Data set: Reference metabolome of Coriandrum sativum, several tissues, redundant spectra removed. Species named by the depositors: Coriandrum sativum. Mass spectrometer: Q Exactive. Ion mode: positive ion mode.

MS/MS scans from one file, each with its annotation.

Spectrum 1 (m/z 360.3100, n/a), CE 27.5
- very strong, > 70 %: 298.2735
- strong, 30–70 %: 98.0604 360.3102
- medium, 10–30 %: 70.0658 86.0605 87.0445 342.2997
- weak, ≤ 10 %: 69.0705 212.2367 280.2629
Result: C20H42NO4+; most likely C20H41NO4 as [M+H]+. No structure assigned.
Peak formulas, by exact mass: 69.0705 = C5H9+ | 70.0658 = C4H8N+ | 86.0605 = C4H8NO+ | 87.0445 = C4H7O2+ | 98.0604 = C5H8NO+ | 212.2367 = C14H30N+ | 280.2629 = C18H34NO+ loss of C2H8O3 | 298.2735 = C18H36NO2+ loss of C2H6O2 | 342.2997 = C20H40NO3+ loss of H2O | 360.3102 = precursor

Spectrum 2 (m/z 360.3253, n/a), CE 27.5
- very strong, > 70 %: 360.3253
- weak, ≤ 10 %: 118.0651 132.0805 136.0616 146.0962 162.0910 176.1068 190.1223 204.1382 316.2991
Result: Ion formula probably C24H42NO+.
Peak formulas, by exact mass: 118.0651 = C8H8N+ | 132.0805 = C9H10N+ | 146.0962 = C10H12N+ | 162.0910 = C10H12NO+ | 176.1068 = C11H14NO+ | 190.1223 = C12H16NO+ | 204.1382 = C13H18NO+ | 316.2991 = C22H38N+ loss of C2H4O | 360.3253 = precursor

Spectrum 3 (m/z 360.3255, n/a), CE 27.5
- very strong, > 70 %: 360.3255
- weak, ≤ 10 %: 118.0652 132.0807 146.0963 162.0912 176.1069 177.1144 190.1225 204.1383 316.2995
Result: Ion formula probably C24H42NO+.
Peak formulas, by exact mass: 118.0652 = C8H8N+ | 132.0807 = C9H10N+ | 146.0963 = C10H12N+ | 162.0912 = C10H12NO+ | 176.1069 = C11H14NO+ | 190.1225 = C12H16NO+ | 204.1383 = C13H18NO+ | 316.2995 = C22H38N+ loss of C2H4O | 360.3255 = precursor

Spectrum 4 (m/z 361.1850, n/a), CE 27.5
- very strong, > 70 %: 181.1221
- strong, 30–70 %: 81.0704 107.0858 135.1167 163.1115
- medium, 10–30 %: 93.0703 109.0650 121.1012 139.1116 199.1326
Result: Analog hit: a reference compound | CC(=O)CCC1=C(C)C(OC2OC(CO)C(O)C(O)C2O)C(O)CC1(C)C | [M+H]+ | delta -28.0313 | -C2H4. Ion C17H29O8+, neutral C17H28O8. Treat the relationship as a lead only.
Peak formulas, by exact mass: 81.0704 = C6H9+ | 93.0703 = C7H9+ | 107.0858 = C8H11+ | 109.0650 = C7H9O+ | 121.1012 = C9H13+ | 135.1167 = C10H15+ | 139.1116 = C9H15O+ | 163.1115 = C11H15O+ | 181.1221 = C11H17O2+ | 199.1326 = C11H19O3+

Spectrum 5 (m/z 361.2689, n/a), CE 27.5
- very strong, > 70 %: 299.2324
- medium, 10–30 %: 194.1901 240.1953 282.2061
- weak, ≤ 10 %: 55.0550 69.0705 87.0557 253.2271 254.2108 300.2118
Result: Ion formula probably C18H37N2O5+.
Peak formulas, by exact mass: 55.0550 = C4H7+ | 69.0705 = C5H9+ | 87.0557 = C3H7N2O+ | 194.1901 = C13H24N+ | 240.1953 = C14H26NO2+ | 253.2271 = C15H29N2O+ | 254.2108 = C15H28NO2+ | 282.2061 = C16H28NO3+ loss of C2H9NO2 | 299.2324 = C16H31N2O3+ loss of C2H6O2

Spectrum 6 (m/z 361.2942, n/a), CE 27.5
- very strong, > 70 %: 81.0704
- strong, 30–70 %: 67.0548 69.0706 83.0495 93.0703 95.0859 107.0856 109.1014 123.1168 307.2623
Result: C20H41O5+; most likely C20H40O5 as [M+H]+. No structure assigned. Likely class: Prenol lipids.
Peak formulas, by exact mass: 67.0548 = C5H7+ | 69.0706 = C5H9+ | 81.0704 = C6H9+ | 83.0495 = C5H7O+ | 93.0703 = C7H9+ | 95.0859 = C7H11+ | 107.0856 = C8H11+ | 109.1014 = C8H13+ | 123.1168 = C9H15+

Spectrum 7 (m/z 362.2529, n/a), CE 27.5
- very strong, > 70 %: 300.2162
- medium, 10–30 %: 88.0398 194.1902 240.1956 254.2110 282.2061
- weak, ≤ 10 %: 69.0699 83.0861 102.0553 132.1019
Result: C18H36NO6+; most likely C18H35NO6 as [M+H]+. No structure assigned.
Peak formulas, by exact mass: 69.0699 = C5H9+ | 83.0861 = C6H11+ | 88.0398 = C3H6NO2+ | 102.0553 = C4H8NO2+ | 132.1019 = C6H14NO2+ | 194.1902 = C13H24N+ | 240.1956 = C14H26NO2+ | 254.2110 = C15H28NO2+ | 282.2061 = C16H28NO3+ loss of C2H8O3 | 300.2162 = C16H30NO4+ loss of C2H6O2

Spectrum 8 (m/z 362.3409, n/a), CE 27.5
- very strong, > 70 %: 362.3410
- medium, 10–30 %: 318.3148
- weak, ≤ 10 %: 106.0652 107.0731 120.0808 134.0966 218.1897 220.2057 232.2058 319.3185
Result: The ion is C24H44NO+. Likely class: Pyridines and derivatives.
Peak formulas, by exact mass: 106.0652 = C7H8N+ | 120.0808 = C8H10N+ | 218.1897 = C15H24N+ | 232.2058 = C16H26N+ | 318.3148 = C22H40N+ loss of C2H4O | 362.3410 = precursor

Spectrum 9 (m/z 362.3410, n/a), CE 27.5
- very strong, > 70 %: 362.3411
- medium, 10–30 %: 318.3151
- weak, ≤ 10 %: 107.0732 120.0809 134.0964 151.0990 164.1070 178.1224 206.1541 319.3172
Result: The ion is C24H44NO+. Likely class: Pyridines and derivatives.
Peak formulas, by exact mass: 107.0732 = C7H9N+• | 120.0809 = C8H10N+ | 134.0964 = C9H12N+ | 151.0990 = C9H13NO+• | 164.1070 = C10H14NO+ | 178.1224 = C11H16NO+ | 206.1541 = C13H20NO+ | 318.3151 = C22H40N+ loss of C2H4O | 362.3411 = precursor

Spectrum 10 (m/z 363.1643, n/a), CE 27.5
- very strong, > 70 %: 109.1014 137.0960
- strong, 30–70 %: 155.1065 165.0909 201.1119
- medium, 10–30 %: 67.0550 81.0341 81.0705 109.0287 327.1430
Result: Formula C16H26O9 ([M+H]+), rings plus double bonds: 4. No structure assigned.
Peak formulas, by exact mass: 67.0550 = C5H7+ | 81.0341 = C5H5O+ | 81.0705 = C6H9+ | 109.0287 = C6H5O2+ | 109.1014 = C8H13+ | 137.0960 = C9H13O+ | 155.1065 = C9H15O2+ | 165.0909 = C10H13O2+ | 201.1119 = C10H17O4+ | 327.1430 = C16H23O7+ loss of 2 H2O

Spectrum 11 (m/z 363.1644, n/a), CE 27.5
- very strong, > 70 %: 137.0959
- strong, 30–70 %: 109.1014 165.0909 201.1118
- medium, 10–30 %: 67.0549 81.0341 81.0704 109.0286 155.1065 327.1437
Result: The ion is C16H27O9+.
Peak formulas, by exact mass: 67.0549 = C5H7+ | 81.0341 = C5H5O+ | 81.0704 = C6H9+ | 109.0286 = C6H5O2+ | 109.1014 = C8H13+ | 137.0959 = C9H13O+ | 155.1065 = C9H15O2+ | 165.0909 = C10H13O2+ | 201.1118 = C10H17O4+ | 327.1437 = C16H23O7+ loss of 2 H2O

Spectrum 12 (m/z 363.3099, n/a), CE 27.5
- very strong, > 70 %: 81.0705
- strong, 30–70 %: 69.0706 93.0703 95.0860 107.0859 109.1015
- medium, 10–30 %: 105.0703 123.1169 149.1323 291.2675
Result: C20H43O5+; most likely C20H42O5 as [M+H]+. No structure assigned.
Peak formulas, by exact mass: 69.0706 = C5H9+ | 81.0705 = C6H9+ | 93.0703 = C7H9+ | 95.0860 = C7H11+ | 105.0703 = C8H9+ | 107.0859 = C8H11+ | 109.1015 = C8H13+ | 123.1169 = C9H15+ | 149.1323 = C11H17+ | 291.2675 = C20H35O+ loss of H8O4

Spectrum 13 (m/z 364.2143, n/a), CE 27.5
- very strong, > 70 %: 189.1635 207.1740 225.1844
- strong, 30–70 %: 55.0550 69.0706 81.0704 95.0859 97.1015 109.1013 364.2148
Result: C17H34NO5S+; most likely C17H33NO5S as [M+H]+. No structure assigned. Likely class: Carboxylic acids and derivatives.
Peak formulas, by exact mass: 55.0550 = C4H7+ | 69.0706 = C5H9+ | 81.0704 = C6H9+ | 95.0859 = C7H11+ | 97.1015 = C7H13+ | 109.1013 = C8H13+ | 189.1635 = C14H21+ | 207.1740 = C14H23O+ | 225.1844 = C14H25O2+ | 364.2148 = precursor

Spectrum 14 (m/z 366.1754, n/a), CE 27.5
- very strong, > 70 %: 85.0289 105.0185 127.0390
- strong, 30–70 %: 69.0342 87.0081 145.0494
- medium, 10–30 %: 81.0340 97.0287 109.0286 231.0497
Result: C15H28NO9+; most likely C15H24O9 as [M+NH4]+. No structure assigned.
Peak formulas, by exact mass: 69.0342 = C4H5O+ | 81.0340 = C5H5O+ | 85.0289 = C4H5O2+ | 87.0081 = C3H3O3+ | 97.0287 = C5H5O2+ | 105.0185 = C3H5O4+ | 109.0286 = C6H5O2+ | 127.0390 = C6H7O3+ | 145.0494 = C6H9O4+
Ranked candidates for C15H24O9 [M+NH4]+: CCC=CCCOC1OC(COC(=O)CC(=O)O)C(O)C(O)C1O: 43% | other: 57%

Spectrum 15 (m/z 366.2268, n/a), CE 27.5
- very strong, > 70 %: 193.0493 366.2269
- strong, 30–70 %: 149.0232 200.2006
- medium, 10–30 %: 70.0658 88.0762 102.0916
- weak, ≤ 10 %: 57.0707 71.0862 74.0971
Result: The ion is C20H32NO5+.
Peak formulas, by exact mass: 57.0707 = C4H9+ | 70.0658 = C4H8N+ | 74.0971 = C4H12N+ | 88.0762 = C4H10NO+ | 102.0916 = C5H12NO+ | 149.0232 = C8H5O3+ | 193.0493 = C10H9O4+ | 200.2006 = C12H26NO+ | 366.2269 = precursor

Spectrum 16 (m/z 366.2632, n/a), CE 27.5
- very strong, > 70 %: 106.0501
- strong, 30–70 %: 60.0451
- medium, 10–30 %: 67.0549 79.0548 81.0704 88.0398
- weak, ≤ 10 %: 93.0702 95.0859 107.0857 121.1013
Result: C21H36NO4+; most likely C21H35NO4 as [M+H]+. No structure assigned. Likely class: Carboxylic acids and derivatives.
Peak formulas, by exact mass: 60.0451 = C2H6NO+ | 67.0549 = C5H7+ | 79.0548 = C6H7+ | 81.0704 = C6H9+ | 88.0398 = C3H6NO2+ | 93.0702 = C7H9+ | 95.0859 = C7H11+ | 106.0501 = C3H8NO3+ | 107.0857 = C8H11+ | 121.1013 = C9H13+

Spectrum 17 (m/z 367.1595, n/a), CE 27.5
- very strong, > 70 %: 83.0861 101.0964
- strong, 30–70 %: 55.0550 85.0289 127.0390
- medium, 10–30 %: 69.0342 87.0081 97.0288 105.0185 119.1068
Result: C15H27O10+; most likely C15H26O10 as [M+H]+. No structure assigned. Likely class: Fatty Acyls.
Peak formulas, by exact mass: 55.0550 = C4H7+ | 69.0342 = C4H5O+ | 83.0861 = C6H11+ | 85.0289 = C4H5O2+ | 87.0081 = C3H3O3+ | 97.0288 = C5H5O2+ | 101.0964 = C6H13O+ | 105.0185 = C3H5O4+ | 119.1068 = C6H15O2+ | 127.0390 = C6H7O3+

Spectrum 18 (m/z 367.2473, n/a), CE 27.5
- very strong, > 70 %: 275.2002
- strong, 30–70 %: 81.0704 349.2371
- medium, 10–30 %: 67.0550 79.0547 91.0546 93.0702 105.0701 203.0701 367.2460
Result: The ion is C21H35O5+.
Peak formulas, by exact mass: 67.0550 = C5H7+ | 79.0547 = C6H7+ | 81.0704 = C6H9+ | 91.0546 = C7H7+ | 93.0702 = C7H9+ | 105.0701 = C8H9+ | 275.2002 = C18H27O2+ loss of C3H8O3 | 349.2371 = C21H33O4+ loss of H2O | 367.2460 = precursor

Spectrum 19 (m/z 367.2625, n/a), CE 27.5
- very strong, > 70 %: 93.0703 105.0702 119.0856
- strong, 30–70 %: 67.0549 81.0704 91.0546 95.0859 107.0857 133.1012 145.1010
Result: The ion is C25H35O2+. Likely class: Prenol lipids.
Peak formulas, by exact mass: 67.0549 = C5H7+ | 81.0704 = C6H9+ | 91.0546 = C7H7+ | 93.0703 = C7H9+ | 95.0859 = C7H11+ | 105.0702 = C8H9+ | 107.0857 = C8H11+ | 119.0856 = C9H11+ | 133.1012 = C10H13+ | 145.1010 = C11H13+

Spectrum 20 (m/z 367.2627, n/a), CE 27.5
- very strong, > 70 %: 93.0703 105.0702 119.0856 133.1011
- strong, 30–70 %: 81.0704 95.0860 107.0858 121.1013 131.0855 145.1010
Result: The ion is C25H35O2+. Likely class: Prenol lipids.
Peak formulas, by exact mass: 81.0704 = C6H9+ | 93.0703 = C7H9+ | 95.0860 = C7H11+ | 105.0702 = C8H9+ | 107.0858 = C8H11+ | 119.0856 = C9H11+ | 121.1013 = C9H13+ | 131.0855 = C10H11+ | 133.1011 = C10H13+ | 145.1010 = C11H13+

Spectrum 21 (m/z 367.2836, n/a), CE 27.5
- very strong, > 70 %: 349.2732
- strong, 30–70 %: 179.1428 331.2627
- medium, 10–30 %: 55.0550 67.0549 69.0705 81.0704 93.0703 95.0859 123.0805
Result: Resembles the [M+H-H2O]+ spectrum of FA 18:2;O3 (m/z 311.2217); the precursor differs by +C4H8. Ion formula C22H39O4+. Treat the relationship as a lead only.
Peak formulas, by exact mass: 55.0550 = C4H7+ | 67.0549 = C5H7+ | 69.0705 = C5H9+ | 81.0704 = C6H9+ | 93.0703 = C7H9+ | 95.0859 = C7H11+ | 123.0805 = C8H11O+ | 179.1428 = C12H19O+ | 331.2627 = C22H35O2+ loss of 2 H2O | 349.2732 = C22H37O3+ loss of H2O

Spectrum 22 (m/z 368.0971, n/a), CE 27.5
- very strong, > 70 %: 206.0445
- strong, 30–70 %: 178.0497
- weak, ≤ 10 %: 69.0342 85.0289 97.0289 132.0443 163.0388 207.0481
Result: The ion is C16H18NO9+.
Peak formulas, by exact mass: 85.0289 = C4H5O2+ | 132.0443 = C8H6NO+ | 163.0388 = C9H7O3+ | 178.0497 = C9H8NO3+ | 206.0445 = C10H8NO4+

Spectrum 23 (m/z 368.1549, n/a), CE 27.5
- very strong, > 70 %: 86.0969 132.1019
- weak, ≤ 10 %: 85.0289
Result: Level 4: C14H26NO10+.

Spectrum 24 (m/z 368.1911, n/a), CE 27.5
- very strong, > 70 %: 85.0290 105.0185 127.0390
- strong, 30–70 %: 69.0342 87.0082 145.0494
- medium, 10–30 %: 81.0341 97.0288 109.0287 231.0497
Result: C15H30NO9+; most likely C15H26O9 as [M+NH4]+. No structure assigned. Likely class: Fatty Acyls.
Peak formulas, by exact mass: 69.0342 = C4H5O+ | 81.0341 = C5H5O+ | 85.0290 = C4H5O2+ | 87.0082 = C3H3O3+ | 97.0288 = C5H5O2+ | 105.0185 = C3H5O4+ | 109.0287 = C6H5O2+ | 127.0390 = C6H7O3+ | 145.0494 = C6H9O4+
Ranked candidates for C15H26O9 [M+NH4]+: CCCCCCOC1OC(COC(=O)CC(=O)O)C(O)C(O)C1O (in silico): 18% | other: 82%

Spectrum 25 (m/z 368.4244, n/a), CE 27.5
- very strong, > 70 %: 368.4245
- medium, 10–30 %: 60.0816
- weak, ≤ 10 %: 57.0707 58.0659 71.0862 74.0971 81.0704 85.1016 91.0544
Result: The ion is C25H54N+. Likely class: Organonitrogen compounds.
Peak formulas, by exact mass: 57.0707 = C4H9+ | 58.0659 = C3H8N+ | 60.0816 = C3H10N+ | 71.0862 = C5H11+ | 85.1016 = C6H13+ | 368.4245 = precursor

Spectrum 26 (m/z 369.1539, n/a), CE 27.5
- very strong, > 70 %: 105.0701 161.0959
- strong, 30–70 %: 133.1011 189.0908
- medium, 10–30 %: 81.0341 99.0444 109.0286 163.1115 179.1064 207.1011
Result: The ion is C18H25O8+.
Peak formulas, by exact mass: 81.0341 = C5H5O+ | 99.0444 = C5H7O2+ | 105.0701 = C8H9+ | 109.0286 = C6H5O2+ | 133.1011 = C10H13+ | 161.0959 = C11H13O+ | 163.1115 = C11H15O+ | 179.1064 = C11H15O2+ | 189.0908 = C12H13O2+ | 207.1011 = C12H15O3+

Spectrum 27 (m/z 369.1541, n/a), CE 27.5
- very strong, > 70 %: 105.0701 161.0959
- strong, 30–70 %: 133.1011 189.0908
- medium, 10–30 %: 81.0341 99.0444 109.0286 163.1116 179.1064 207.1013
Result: The ion is C18H25O8+.
Peak formulas, by exact mass: 81.0341 = C5H5O+ | 99.0444 = C5H7O2+ | 105.0701 = C8H9+ | 109.0286 = C6H5O2+ | 133.1011 = C10H13+ | 161.0959 = C11H13O+ | 163.1116 = C11H15O+ | 179.1064 = C11H15O2+ | 189.0908 = C12H13O2+ | 207.1013 = C12H15O3+

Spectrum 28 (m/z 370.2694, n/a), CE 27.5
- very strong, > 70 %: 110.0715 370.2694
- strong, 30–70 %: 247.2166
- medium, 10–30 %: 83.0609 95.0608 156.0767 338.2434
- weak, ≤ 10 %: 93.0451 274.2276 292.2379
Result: C19H36N3O4+; most likely C19H35N3O4 as [M+H]+. No structure assigned. Likely class: Carboxylic acids and derivatives.
Peak formulas, by exact mass: 83.0609 = C4H7N2+ | 93.0451 = C5H5N2+ | 95.0608 = C5H7N2+ | 110.0715 = C5H8N3+ | 156.0767 = C6H10N3O2+ | 247.2166 = C16H27N2+ | 274.2276 = C17H28N3+ loss of C2H8O4 | 292.2379 = C17H30N3O+ loss of C2H6O3 | 338.2434 = C18H32N3O3+ loss of CH4O | 370.2694 = precursor

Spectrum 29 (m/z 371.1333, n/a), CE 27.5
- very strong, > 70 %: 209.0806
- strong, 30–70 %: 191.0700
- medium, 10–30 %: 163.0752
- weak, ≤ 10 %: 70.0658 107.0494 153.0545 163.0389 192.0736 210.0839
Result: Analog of 2-Acetyl-5-hydroxy-3-methylphenyl beta-D-glucopyranoside (CC(=O)c1c(C)cc(O)cc1OC1OC(CO)C(O)C(O)C1O); mass difference +42.0106, +C2H2O. Formula C17H22O9, [M+H]+. The scaffold is a hypothesis.
Peak formulas, by exact mass: 107.0494 = C7H7O+ | 163.0752 = C10H11O2+ | 191.0700 = C11H11O3+ | 209.0806 = C11H13O4+

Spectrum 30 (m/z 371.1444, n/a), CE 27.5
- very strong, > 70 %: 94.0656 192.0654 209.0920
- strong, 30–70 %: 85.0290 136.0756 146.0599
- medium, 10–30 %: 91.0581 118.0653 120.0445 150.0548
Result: C16H23N2O8+; most likely C16H22N2O8 as [M+H]+. No structure assigned. Likely class: Organooxygen compounds.
Peak formulas, by exact mass: 85.0290 = C4H5O2+ | 94.0656 = C6H8N+ | 118.0653 = C8H8N+ | 120.0445 = C7H6NO+ | 136.0756 = C8H10NO+ | 146.0599 = C9H8NO+ | 150.0548 = C8H8NO2+ | 192.0654 = C10H10NO3+ | 209.0920 = C10H13N2O3+
Ranked candidates for C16H22N2O8 [M+H]+: NC(CC(=O)c1ccccc1NC1OC(CO)C(O)C(O)C1O)C(=O)O: 45% | other: 55%

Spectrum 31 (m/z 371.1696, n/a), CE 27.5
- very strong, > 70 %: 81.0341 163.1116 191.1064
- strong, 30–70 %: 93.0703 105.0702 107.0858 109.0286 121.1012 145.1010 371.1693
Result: The ion is C18H27O8+.
Peak formulas, by exact mass: 81.0341 = C5H5O+ | 93.0703 = C7H9+ | 105.0702 = C8H9+ | 107.0858 = C8H11+ | 109.0286 = C6H5O2+ | 121.1012 = C9H13+ | 145.1010 = C11H13+ | 163.1116 = C11H15O+ | 191.1064 = C12H15O2+ | 371.1693 = precursor

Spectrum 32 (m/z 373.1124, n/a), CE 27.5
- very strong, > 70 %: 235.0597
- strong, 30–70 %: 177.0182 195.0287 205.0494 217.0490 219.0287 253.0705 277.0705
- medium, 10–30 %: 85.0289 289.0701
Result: C16H21O10+; most likely C16H20O10 as [M+H]+. No structure assigned.
Peak formulas, by exact mass: 85.0289 = C4H5O2+ | 177.0182 = C9H5O4+ | 195.0287 = C9H7O5+ | 205.0494 = C11H9O4+ | 235.0597 = C12H11O5+ | 253.0705 = C12H13O6+ | 277.0705 = C14H13O6+ loss of C2H8O4 | 289.0701 = C15H13O6+ loss of CH8O4

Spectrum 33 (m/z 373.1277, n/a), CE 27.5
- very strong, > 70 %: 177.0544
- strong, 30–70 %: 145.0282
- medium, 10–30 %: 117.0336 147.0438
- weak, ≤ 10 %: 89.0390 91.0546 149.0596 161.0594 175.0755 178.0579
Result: The ion is C20H21O7+.
Peak formulas, by exact mass: 89.0390 = C7H5+ | 117.0336 = C8H5O+ | 145.0282 = C9H5O2+ | 147.0438 = C9H7O2+ | 149.0596 = C9H9O2+ | 175.0755 = C11H11O2+ | 177.0544 = C10H9O3+

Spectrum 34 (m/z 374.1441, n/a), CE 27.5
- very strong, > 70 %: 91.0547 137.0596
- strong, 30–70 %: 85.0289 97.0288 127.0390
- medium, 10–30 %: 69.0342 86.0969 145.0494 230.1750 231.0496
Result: The ion is C16H24NO9+. Likely class: Organooxygen compounds.
Peak formulas, by exact mass: 69.0342 = C4H5O+ | 85.0289 = C4H5O2+ | 91.0547 = C7H7+ | 97.0288 = C5H5O2+ | 127.0390 = C6H7O3+ | 137.0596 = C8H9O2+ | 145.0494 = C6H9O4+ | 231.0496 = C9H11O7+

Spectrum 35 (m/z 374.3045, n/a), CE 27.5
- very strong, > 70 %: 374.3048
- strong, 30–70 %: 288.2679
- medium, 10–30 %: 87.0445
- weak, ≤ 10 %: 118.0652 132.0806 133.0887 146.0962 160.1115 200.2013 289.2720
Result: The ion is C24H40NO2+.
Peak formulas, by exact mass: 87.0445 = C4H7O2+ | 118.0652 = C8H8N+ | 132.0806 = C9H10N+ | 146.0962 = C10H12N+ | 200.2013 = C12H26NO+ | 288.2679 = C20H34N+ loss of C4H6O2 | 374.3048 = precursor

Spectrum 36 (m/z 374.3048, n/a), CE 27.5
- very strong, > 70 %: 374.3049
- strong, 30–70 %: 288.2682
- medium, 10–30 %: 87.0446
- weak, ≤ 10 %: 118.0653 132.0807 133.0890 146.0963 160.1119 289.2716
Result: The ion is C24H40NO2+.
Peak formulas, by exact mass: 87.0446 = C4H7O2+ | 118.0653 = C8H8N+ | 132.0807 = C9H10N+ | 146.0963 = C10H12N+ | 288.2682 = C20H34N+ loss of C4H6O2 | 374.3049 = precursor

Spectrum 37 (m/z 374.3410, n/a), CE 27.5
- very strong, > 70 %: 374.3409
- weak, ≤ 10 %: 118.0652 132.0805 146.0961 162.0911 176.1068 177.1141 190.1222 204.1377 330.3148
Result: Ion formula probably C25H44NO+.
Peak formulas, by exact mass: 118.0652 = C8H8N+ | 132.0805 = C9H10N+ | 146.0961 = C10H12N+ | 162.0911 = C10H12NO+ | 176.1068 = C11H14NO+ | 190.1222 = C12H16NO+ | 204.1377 = C13H18NO+ | 330.3148 = C23H40N+ loss of C2H4O | 374.3409 = precursor

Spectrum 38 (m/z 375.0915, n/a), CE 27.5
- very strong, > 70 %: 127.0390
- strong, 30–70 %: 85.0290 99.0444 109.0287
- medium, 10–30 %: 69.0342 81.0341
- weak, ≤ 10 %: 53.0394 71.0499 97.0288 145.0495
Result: The ion is C15H19O11+.
Peak formulas, by exact mass: 53.0394 = C4H5+ | 69.0342 = C4H5O+ | 71.0499 = C4H7O+ | 81.0341 = C5H5O+ | 85.0290 = C4H5O2+ | 97.0288 = C5H5O2+ | 99.0444 = C5H7O2+ | 109.0287 = C6H5O2+ | 127.0390 = C6H7O3+ | 145.0495 = C6H9O4+
